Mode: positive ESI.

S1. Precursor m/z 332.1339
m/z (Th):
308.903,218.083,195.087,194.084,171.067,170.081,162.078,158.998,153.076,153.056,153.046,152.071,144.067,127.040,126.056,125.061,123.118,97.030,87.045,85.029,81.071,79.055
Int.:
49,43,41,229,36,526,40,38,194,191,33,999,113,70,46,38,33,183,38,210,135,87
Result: Composition C14H22NO8+; not identified further. Another ion of the same compound would help confirm this. Retention 38 s.
Fragment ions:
m/z 79.055 C6H7+
m/z 85.029 C4H5O2+
m/z 152.071 C8H10NO2+ loss of C6H12O6
m/z 170.081 C8H12NO3+ loss of C6H10O5

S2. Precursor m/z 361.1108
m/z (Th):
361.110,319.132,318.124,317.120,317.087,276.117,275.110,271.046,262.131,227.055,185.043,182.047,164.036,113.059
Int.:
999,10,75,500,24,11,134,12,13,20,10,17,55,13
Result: Ion C13H22NaO10+, likely [M+Na]+ of C13H22O10; structure open. Retention 40 s.
Fragment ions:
m/z 227.055 C10H11O6+ loss of C3H11NaO4
m/z 275.110 C10H20NaO7+ loss of C3H2O3
m/z 317.120 C12H22NaO8+ loss of CO2
m/z 361.110 C13H22NaO10+ (precursor)

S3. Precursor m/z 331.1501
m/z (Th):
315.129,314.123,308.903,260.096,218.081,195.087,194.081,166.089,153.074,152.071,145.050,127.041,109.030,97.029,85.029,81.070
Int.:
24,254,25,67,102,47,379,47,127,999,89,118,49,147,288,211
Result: Composition C14H23N2O7+; not identified further. Retention 68 s.
Fragment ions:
m/z 81.070 C6H9+
m/z 85.029 C4H5O2+
m/z 97.029 C5H5O2+
m/z 145.050 C6H9O4+ loss of C8H14N2O3
m/z 152.071 C8H10NO2+ loss of C6H13NO5
m/z 194.081 C10H12NO3+ loss of C4H11NO4
m/z 218.081 C12H12NO3+ loss of C2H11NO4
m/z 314.123 C14H20NO7+ loss of NH3

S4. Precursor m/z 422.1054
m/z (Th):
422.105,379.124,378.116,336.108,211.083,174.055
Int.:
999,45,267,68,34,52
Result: Ion C17H21NNaO10+, likely [M+Na]+ of C17H21NO10; structure open. Retention 111 s.
Fragment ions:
m/z 174.055 C10H8NO2+
m/z 211.083 C7H15O7+
m/z 378.116 C16H21NNaO8+ loss of CO2
m/z 422.105 C17H21NNaO10+ (precursor)
Chance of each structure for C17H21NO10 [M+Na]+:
CC(=O)Nc1ccc(OC2OC(COC(=O)CC(=O)O)C(O)C(O)C2O)cc1 (in silico) 0.07
O=C(O)CC(=O)OCC1OC(Oc2cc3c(cc2O)NCC3)C(O)C(O)C1O (in silico) 0.03
none of these 0.90

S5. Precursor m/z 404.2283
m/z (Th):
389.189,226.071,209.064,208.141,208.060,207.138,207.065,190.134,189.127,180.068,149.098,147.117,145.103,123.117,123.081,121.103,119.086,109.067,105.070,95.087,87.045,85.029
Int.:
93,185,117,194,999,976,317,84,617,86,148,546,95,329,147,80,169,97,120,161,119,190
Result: Composition C19H34NO8+; not identified further. Retention 123 s.
Fragment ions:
m/z 85.029 C4H5O2+
m/z 87.045 C4H7O2+
m/z 105.070 C8H9+
m/z 119.086 C9H11+
m/z 123.081 C8H11O+
m/z 147.117 C11H15+
m/z 189.127 C13H17O+
m/z 207.065 C11H11O4+ loss of C8H23NO4
m/z 207.138 C13H19O2+ loss of C6H15NO6
m/z 208.060 C10H10NO4+ loss of C9H24O4

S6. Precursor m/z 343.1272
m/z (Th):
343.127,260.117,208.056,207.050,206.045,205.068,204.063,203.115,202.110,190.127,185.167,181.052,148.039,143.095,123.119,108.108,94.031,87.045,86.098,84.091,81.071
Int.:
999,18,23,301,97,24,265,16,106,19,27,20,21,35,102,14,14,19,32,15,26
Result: Composition C16H20N2NaO5+; not identified further. Another ion of the same compound would help confirm this. Retention 143 s.
Fragment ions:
m/z 81.071 C6H9+
m/z 86.098 C5H12N+
m/z 87.045 C4H7O2+
m/z 148.039 C8H6NO2+ loss of C8H14NNaO3
m/z 202.110 C12H14N2O+•
m/z 204.063 C9H11NNaO3+ loss of C7H9NO2
m/z 206.045 C10H8NO4+ loss of C6H12NNaO
m/z 207.050 C8H10NNaO4+•
m/z 343.127 C16H20N2NaO5+ (precursor)

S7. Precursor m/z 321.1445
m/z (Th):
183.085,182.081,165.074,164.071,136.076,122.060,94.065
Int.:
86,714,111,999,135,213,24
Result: Composition C16H21N2O5+; not identified further. Retention 145 s.
Fragment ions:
m/z 122.060 C7H8NO+ loss of C9H13NO4
m/z 136.076 C8H10NO+ loss of C8H11NO4
m/z 164.071 C9H10NO2+ loss of C7H11NO3
m/z 182.081 C9H12NO3+ loss of C7H9NO2

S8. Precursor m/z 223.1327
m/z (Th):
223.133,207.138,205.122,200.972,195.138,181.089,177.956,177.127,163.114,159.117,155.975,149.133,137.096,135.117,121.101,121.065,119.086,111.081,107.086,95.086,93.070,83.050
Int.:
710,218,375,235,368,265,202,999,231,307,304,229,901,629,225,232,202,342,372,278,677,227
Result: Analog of Terrecyclic Acid (C=C1C(=O)CC2C3CCC(C(=O)O)C12CC3(C)C); mass difference -26.0157, -C2H2. (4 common, 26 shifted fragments) Likely C13H18O3, observed as [M+H]+. The link is tentative. Retention 147 s.
Fragment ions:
m/z 83.050 C5H7O+ loss of C8H12O2
m/z 93.070 C7H9+ loss of C6H10O3
m/z 95.086 C7H11+ loss of C6H8O3
m/z 107.086 C8H11+ loss of C5H8O3
m/z 119.086 C9H11+ loss of C4H8O3
m/z 121.065 C8H9O+ loss of C5H10O2
m/z 121.101 C9H13+ loss of C4H6O3
m/z 135.117 C10H15+ loss of C3H4O3
m/z 149.133 C11H17+ loss of C2H2O3
m/z 159.117 C12H15+ loss of CH2O2 + H2O
m/z 177.127 C12H17O+ loss of CH2O2
m/z 195.138 C12H19O2+ loss of CO
m/z 205.122 C13H17O2+ loss of H2O
m/z 223.133 C13H19O3+ (precursor)

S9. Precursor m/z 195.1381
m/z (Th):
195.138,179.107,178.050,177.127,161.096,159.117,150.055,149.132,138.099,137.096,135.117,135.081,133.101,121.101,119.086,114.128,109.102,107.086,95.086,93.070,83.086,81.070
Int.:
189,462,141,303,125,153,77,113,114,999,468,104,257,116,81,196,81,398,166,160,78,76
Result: Composition C12H19O2+; not identified further. May be an in-source fragment of S8. Retention 148 s.
Fragment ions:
m/z 81.070 C6H9+ loss of C6H10O2
m/z 83.086 C6H11+ loss of C6H8O2
m/z 93.070 C7H9+ loss of C5H10O2
m/z 95.086 C7H11+ loss of C5H8O2
m/z 107.086 C8H11+ loss of C4H8O2
m/z 109.102 C8H13+ loss of C4H6O2
m/z 119.086 C9H11+ loss of C3H8O2
m/z 121.101 C9H13+ loss of C3H6O2
m/z 133.101 C10H13+ loss of C2H6O2
m/z 135.081 C9H11O+ loss of C3H8O
m/z 135.117 C10H15+ loss of C2H4O2
m/z 137.096 C9H13O+ loss of C3H6O
m/z 149.132 C11H17+ loss of CH2O2
m/z 159.117 C12H15+ loss of 2 H2O
m/z 161.096 C11H13O+ loss of CH6O
m/z 177.127 C12H17O+ loss of H2O
m/z 179.107 C11H15O2+ loss of CH4
m/z 195.138 C12H19O2+ (precursor)

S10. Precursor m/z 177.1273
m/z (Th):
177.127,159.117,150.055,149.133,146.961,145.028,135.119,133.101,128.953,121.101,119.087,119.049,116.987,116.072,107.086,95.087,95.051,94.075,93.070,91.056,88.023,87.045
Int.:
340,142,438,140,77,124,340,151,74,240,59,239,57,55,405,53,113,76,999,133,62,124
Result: Composition C12H17O+; not identified further. Retention 148 s.
Fragment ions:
m/z 93.070 C7H9+ loss of C5H8O
m/z 107.086 C8H11+ loss of C4H6O
m/z 119.049 C8H7O+ loss of C4H10
m/z 121.101 C9H13+ loss of C3H4O
m/z 133.101 C10H13+ loss of C2H4O
m/z 149.133 C11H17+ loss of CO
m/z 159.117 C12H15+ loss of H2O
m/z 177.127 C12H17O+ (precursor)

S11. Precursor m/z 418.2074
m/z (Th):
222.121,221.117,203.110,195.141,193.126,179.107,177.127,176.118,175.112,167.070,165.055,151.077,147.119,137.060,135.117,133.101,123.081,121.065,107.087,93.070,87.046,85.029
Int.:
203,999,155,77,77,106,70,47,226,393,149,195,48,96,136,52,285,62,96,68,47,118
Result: Ion C19H32NO9+, likely [M+NH4]+ of C19H28O9; structure open. Retention 153 s.
Fragment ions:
m/z 85.029 C4H5O2+
m/z 93.070 C7H9+
m/z 121.065 C8H9O+
m/z 123.081 C8H11O+
m/z 133.101 C10H13+
m/z 135.117 C10H15+
m/z 137.060 C8H9O2+
m/z 165.055 C9H9O3+
m/z 167.070 C9H11O3+
m/z 175.112 C12H15O+
m/z 177.127 C12H17O+
m/z 179.107 C11H15O2+
m/z 221.117 C13H17O3+ loss of C6H15NO6

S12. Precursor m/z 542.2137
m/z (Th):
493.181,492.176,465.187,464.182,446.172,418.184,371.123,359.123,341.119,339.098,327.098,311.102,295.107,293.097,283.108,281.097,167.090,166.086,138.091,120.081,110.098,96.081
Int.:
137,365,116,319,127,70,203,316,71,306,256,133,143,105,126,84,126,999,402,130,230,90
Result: Ion C27H32N3O9+, likely [M+H]+ of C27H31N3O9; structure open. Retention 167 s.
Fragment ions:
m/z 96.081 C6H10N+
m/z 120.081 C8H10N+
m/z 138.091 C8H12NO+
m/z 166.086 C9H12NO2+
m/z 281.097 C21H13O+
m/z 283.108 C16H15N2O3+
m/z 293.097 C22H13O+
m/z 295.107 C17H15N2O3+
m/z 311.102 C17H15N2O4+
m/z 327.098 C17H15N2O5+
m/z 339.098 C18H15N2O5+
m/z 359.123 C18H19N2O6+ loss of C9H13NO3
m/z 371.123 C19H19N2O6+ loss of C8H13NO3
m/z 446.172 C25H24N3O5+ loss of C2H8O4
m/z 464.182 C25H26N3O6+ loss of C2H6O3
m/z 492.176 C26H26N3O7+ loss of CH6O2

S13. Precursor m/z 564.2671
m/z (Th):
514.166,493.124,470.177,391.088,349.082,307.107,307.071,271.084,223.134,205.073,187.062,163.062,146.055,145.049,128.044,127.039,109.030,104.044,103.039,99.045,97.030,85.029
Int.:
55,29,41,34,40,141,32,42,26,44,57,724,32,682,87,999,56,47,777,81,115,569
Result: Composition C25H42NO13+; not identified further. Retention 170 s.
Fragment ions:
m/z 85.029 C4H5O2+
m/z 99.045 C5H7O2+
m/z 103.039 C4H7O3+
m/z 109.030 C6H5O2+
m/z 127.039 C6H7O3+
m/z 145.049 C6H9O4+
m/z 163.062 C9H9NO2+•
m/z 187.062 C8H11O5+
m/z 307.107 C15H17NO6+•

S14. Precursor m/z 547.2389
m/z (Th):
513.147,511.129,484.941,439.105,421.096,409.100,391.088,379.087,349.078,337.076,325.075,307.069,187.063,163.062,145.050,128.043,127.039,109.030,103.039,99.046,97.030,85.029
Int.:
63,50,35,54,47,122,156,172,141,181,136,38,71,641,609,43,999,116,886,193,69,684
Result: Composition C25H39O13+; not identified further. Retention 171 s.
Fragment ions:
m/z 85.029 C4H5O2+
m/z 103.039 C4H7O3+
m/z 109.030 C6H5O2+
m/z 127.039 C6H7O3+
m/z 145.050 C6H9O4+
m/z 337.076 C12H17O11+
m/z 349.078 C13H17O11+ loss of C12H22O2
m/z 379.087 C14H19O12+ loss of C11H20O
m/z 391.088 C15H19O12+ loss of C10H20O
m/z 409.100 C15H21O13+ loss of C10H18

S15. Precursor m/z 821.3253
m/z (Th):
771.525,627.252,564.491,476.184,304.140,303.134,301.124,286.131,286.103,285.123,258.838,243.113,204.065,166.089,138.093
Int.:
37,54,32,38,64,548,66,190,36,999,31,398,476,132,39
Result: Ion C41H49N4O14+, likely [M+H]+ of C41H48N4O14; structure open. Likely class: Tetrapyrroles and derivatives. Retention 187 s.
Fragment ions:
m/z 204.065 C11H10NO3+
m/z 243.113 C14H15N2O2+
m/z 285.123 C16H17N2O3+
m/z 286.131 C16H18N2O3+•
m/z 301.124 C21H17O2+
m/z 303.134 C16H19N2O4+
Chance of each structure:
COC(=O)C1C(=O)c2c([nH]c(Cc3[nH]c(C=O)c(C)c3CCOC3OC(CO)C(O)C(O)C3O)c2C)C1c1[nH]c(C=C2NC(=O)C(C3CO3)=C2C)c(C)c1CCC(=O)O as [M+H]+ (in silico) 0.10
Ep-PxB-2, COC(=O)C1C(=O)c2c([nH]c(Cc3[nH]c(C=O)c(C)c3CCOC3OC(CO)C(O)C(O)C3O)c2C)C1c1[nH]c(C=C2NC(=O)C(C(O)CO)=C2C)c(C)c1CCC(=O)O as [M+H-H2O]+ 0.04
COC(=O)C1C(=O)c2c([nH]c(Cc3[nH]c(C=O)c(C)c3CCOC3OC(CO)C=C(O)C3O)c2C)C1c1[nH]c(C=C2NC(=O)C(C(O)CO)=C2C)c(C)c1CCC(=O)O as [M+H]+ (in silico) 0.03
none of these 0.83

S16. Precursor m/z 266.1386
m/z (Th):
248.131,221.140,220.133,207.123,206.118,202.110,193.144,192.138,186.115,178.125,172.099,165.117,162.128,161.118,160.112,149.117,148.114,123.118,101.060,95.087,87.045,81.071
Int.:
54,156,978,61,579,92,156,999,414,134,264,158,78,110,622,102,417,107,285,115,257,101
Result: Composition C14H20NO4+; not identified further. Likely class: Carboxylic acids and derivatives. Retention 206 s.
Fragment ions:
m/z 87.045 C4H7O2+ loss of C10H13NO2
m/z 101.060 C5H9O2+ loss of C9H11NO2
m/z 160.112 C11H14N+ loss of C3H6O4
m/z 162.128 C11H16N+ loss of C3H4O4
m/z 192.138 C12H18NO+ loss of C2H2O3
m/z 206.118 C12H16NO2+ loss of C2H4O2
m/z 220.133 C13H18NO2+ loss of CH2O2

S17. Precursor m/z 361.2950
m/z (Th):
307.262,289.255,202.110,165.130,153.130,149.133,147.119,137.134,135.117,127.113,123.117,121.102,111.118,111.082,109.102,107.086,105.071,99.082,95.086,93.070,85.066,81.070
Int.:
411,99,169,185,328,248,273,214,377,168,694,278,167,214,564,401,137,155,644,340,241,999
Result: Ion C20H41O5+, likely [M+H]+ of C20H40O5; structure open. Retention 214 s.
Fragment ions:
m/z 81.070 C6H9+
m/z 93.070 C7H9+
m/z 95.086 C7H11+
m/z 105.071 C8H9+
m/z 107.086 C8H11+
m/z 109.102 C8H13+
m/z 121.102 C9H13+
m/z 127.113 C8H15O+
m/z 135.117 C10H15+
m/z 149.133 C11H17+

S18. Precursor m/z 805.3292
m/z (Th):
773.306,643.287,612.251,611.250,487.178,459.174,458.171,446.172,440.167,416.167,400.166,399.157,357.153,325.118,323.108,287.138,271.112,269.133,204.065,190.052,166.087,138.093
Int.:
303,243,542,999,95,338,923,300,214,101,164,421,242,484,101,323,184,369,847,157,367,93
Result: Formula C41H48N4O13, ion [M+H]+. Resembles Ep-PxB-5 (C=CC1=C(C)C(=Cc2[nH]c(C3c4[nH]c(Cc5[nH]c(C=O)c(C)c5CCOC5OC(CO)C(O)C(O)C5O)c(C)c4C(=O)C3C(=O)OC)c(CCC(=O)O)c2C)NC1=O) but not peak for peak; possibly an isomer. Retention 220 s.
Fragment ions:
m/z 166.087 C9H12NO2+
m/z 204.065 C11H10NO3+
m/z 271.112 C20H15O+
m/z 287.138 C13H21NO6+•
m/z 325.118 C18H17N2O4+
m/z 399.157 C21H23N2O6+
m/z 446.172 C25H24N3O5+
m/z 458.171 C26H24N3O5+
m/z 773.306 C40H45N4O12+ loss of CH4O

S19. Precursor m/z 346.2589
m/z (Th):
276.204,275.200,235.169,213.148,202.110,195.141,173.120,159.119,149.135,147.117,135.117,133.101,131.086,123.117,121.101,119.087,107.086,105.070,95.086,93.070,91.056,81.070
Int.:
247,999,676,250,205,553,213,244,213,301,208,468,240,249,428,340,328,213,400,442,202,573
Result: Composition C18H36NO5+; not identified further. Likely class: Fatty Acyls. Retention 222 s.
Fragment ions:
m/z 81.070 C6H9+
m/z 93.070 C7H9+
m/z 95.086 C7H11+
m/z 105.070 C8H9+
m/z 107.086 C8H11+
m/z 121.101 C9H13+
m/z 131.086 C10H11+
m/z 133.101 C10H13+
m/z 135.117 C10H15+
m/z 147.117 C11H15+ loss of C7H21NO5
m/z 173.120 C12H15N+•
m/z 235.169 C15H23O2+ loss of C3H13NO3
m/z 275.200 C18H27O2+ loss of H9NO3

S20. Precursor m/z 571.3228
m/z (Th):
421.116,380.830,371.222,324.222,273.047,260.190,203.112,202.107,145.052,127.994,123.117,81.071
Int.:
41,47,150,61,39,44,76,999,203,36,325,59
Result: No confident match or formula. Retention 241 s.

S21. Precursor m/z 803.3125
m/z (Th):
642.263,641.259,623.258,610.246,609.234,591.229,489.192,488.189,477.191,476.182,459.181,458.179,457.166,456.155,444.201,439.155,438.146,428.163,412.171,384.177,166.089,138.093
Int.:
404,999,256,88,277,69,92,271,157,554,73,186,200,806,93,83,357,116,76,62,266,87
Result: Ion C41H47N4O13+, likely [M+H]+ of C41H46N4O13; structure open. Likely class: Tetrapyrroles and derivatives. Retention 247 s.
Fragment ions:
m/z 438.146 C26H20N3O4+
m/z 458.179 C19H28N3O10+
m/z 476.182 C26H26N3O6+
m/z 610.246 C36H36NO8+ loss of C5H11N3O5
m/z 641.259 C34H41O12+ loss of C7H6N4O

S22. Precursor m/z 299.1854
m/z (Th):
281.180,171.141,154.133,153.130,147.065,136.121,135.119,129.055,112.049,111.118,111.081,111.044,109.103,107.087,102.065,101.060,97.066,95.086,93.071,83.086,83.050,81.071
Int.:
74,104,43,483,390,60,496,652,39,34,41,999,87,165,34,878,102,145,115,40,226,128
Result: Composition C16H27O5+; not identified further. Retention 257 s.
Fragment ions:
m/z 83.050 C5H7O+
m/z 95.086 C7H11+
m/z 101.060 C5H9O2+ loss of C11H18O3
m/z 111.044 C6H7O2+ loss of C10H20O3
m/z 111.081 C7H11O+ loss of C9H16O4
m/z 129.055 C6H9O3+ loss of C10H18O2
m/z 147.065 C6H11O4+ loss of C10H16O

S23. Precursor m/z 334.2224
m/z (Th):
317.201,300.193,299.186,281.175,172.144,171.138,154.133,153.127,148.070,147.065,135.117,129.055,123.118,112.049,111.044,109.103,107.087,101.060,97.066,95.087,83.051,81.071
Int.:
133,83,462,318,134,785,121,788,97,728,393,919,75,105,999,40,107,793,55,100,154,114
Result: Ion C16H32NO6+, likely [M+NH4]+ of C16H28O6; structure open. Retention 258 s.
Fragment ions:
m/z 97.066 C6H9O+
m/z 101.060 C5H9O2+
m/z 111.044 C6H7O2+
m/z 129.055 C6H9O3+
m/z 135.117 C10H15+ loss of C6H17NO6
m/z 147.065 C6H11O4+ loss of C10H21NO2
m/z 153.127 C10H17O+ loss of C6H15NO5
m/z 171.138 C10H19O2+ loss of C6H13NO4
m/z 281.175 C16H25O4+ loss of 2 H2O + NH3
m/z 299.186 C16H27O5+ loss of H2O + NH3
Chance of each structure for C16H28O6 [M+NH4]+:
O=C(O)CCCCCCCCCOC(=O)CCCCC(=O)O (in silico) 0.17
none of these 0.83

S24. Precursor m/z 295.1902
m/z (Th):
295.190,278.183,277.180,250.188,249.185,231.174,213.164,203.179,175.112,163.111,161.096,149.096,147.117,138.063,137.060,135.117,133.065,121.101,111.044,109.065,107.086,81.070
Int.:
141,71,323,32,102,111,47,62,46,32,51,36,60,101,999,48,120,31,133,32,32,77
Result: Composition C17H27O4+; not identified further. Retention 265 s.
Fragment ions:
m/z 81.070 C6H9+
m/z 111.044 C6H7O2+ loss of C11H20O2
m/z 133.065 C9H9O+ loss of C8H18O3
m/z 135.117 C10H15+ loss of C7H12O4
m/z 137.060 C8H9O2+ loss of C9H18O2
m/z 147.117 C11H15+ loss of C6H12O4
m/z 161.096 C11H13O+ loss of C6H14O3
m/z 175.112 C12H15O+ loss of C5H12O3
m/z 203.179 C15H23+ loss of C2H4O4
m/z 213.164 C16H21+ loss of CH6O4
m/z 231.174 C16H23O+ loss of CH2O2 + H2O
m/z 249.185 C16H25O2+ loss of CH2O2
m/z 277.180 C17H25O3+ loss of H2O
m/z 295.190 C17H27O4+ (precursor)

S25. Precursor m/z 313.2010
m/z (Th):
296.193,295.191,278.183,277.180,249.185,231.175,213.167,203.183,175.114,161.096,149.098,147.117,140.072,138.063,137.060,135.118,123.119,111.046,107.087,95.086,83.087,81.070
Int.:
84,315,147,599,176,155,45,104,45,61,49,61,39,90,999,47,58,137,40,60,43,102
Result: Ion C17H29O5+, likely [M+H]+ of C17H28O5; structure open. Retention 267 s.
Fragment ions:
m/z 81.070 C6H9+
m/z 95.086 C7H11+
m/z 137.060 C8H9O2+ loss of C9H20O3
m/z 147.117 C11H15+ loss of C6H14O5
m/z 161.096 C11H13O+ loss of C6H16O4
m/z 231.175 C16H23O+ loss of CH6O4
m/z 249.185 C16H25O2+ loss of CH2O2 + H2O
m/z 277.180 C17H25O3+ loss of 2 H2O
m/z 295.191 C17H27O4+ loss of H2O
Chance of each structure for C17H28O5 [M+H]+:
11-(2-hydroxy-3,4-dimethyl-5-oxofuran-2-yl)undecanoic acid, CC1=C(C)C(O)(CCCCCCCCCCC(=O)O)OC1=O 0.46
none of these 0.54

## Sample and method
Organism: Zea mays
Mass spectrometer: Q-Exactive
Study design: Untargeted LC-MS/MS metabolomics of maize plants, with healthy and infected groups and a set of tissue-type samples. The design appears to compare healthy with infected plants.
Health: healthy
Method: Q-Exactive LC-MS/MS
Study: 3D-Maize I
Keywords: Maize, Metabolomics, LC-MS/MS
